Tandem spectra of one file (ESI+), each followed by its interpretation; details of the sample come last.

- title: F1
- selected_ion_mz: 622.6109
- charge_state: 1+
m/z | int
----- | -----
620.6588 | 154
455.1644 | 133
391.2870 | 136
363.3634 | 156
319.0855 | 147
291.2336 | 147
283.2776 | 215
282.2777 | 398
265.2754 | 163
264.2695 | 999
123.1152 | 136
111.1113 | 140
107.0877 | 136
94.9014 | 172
Level 3: Cer 18:1;O2/22:0 | C40H79NO3 | [M+H]+. Double-bond positions are not determined. Retention time: 12.0 min.

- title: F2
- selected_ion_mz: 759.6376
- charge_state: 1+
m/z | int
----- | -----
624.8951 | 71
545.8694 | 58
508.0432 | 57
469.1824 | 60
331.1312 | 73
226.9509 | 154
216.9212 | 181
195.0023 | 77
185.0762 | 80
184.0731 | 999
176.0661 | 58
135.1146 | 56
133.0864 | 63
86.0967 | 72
Fragments are those of a sphingomyelin. Mass fits SM 38:1;O2, C43H87N2O6P, as [M+H]+. Retention time: 13.2 min.

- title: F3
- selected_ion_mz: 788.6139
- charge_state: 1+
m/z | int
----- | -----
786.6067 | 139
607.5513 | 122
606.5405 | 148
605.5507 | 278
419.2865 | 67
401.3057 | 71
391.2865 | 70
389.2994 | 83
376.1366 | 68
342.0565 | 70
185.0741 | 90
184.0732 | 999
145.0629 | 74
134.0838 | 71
[M+H]+ of PC 36:1, C44H86NO8P (rule-based lipid annotation). Retention time: 8.9 min.

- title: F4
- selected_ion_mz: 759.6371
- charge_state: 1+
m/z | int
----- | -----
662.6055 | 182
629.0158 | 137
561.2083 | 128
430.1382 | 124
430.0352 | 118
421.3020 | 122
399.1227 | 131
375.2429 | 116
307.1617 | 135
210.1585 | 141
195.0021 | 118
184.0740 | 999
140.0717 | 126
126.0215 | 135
sphingomyelin; SM 38:1;O2; C43H87N2O6P; [M+H]+. Sum composition; the individual chains are not resolved. Retention time: 8.5 min.

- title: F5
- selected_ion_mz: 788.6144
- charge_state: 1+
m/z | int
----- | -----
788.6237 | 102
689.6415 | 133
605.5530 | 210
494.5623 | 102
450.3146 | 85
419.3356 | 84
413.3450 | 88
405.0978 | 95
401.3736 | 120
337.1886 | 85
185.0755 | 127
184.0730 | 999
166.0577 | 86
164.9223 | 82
Fragments: 494.5623 C34H72N+, 184.0730 C5H15NO4P+. Level 3: PC 36:1 | C44H86NO8P | [M+H]+. Sum composition; the individual chains are not resolved. Retention time: 10.2 min.

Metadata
Mass spectrometer: maXis
Run type: blank
Study: Bicarbonate and Pseudomonas 3D
Keywords: 3D Microbial culture
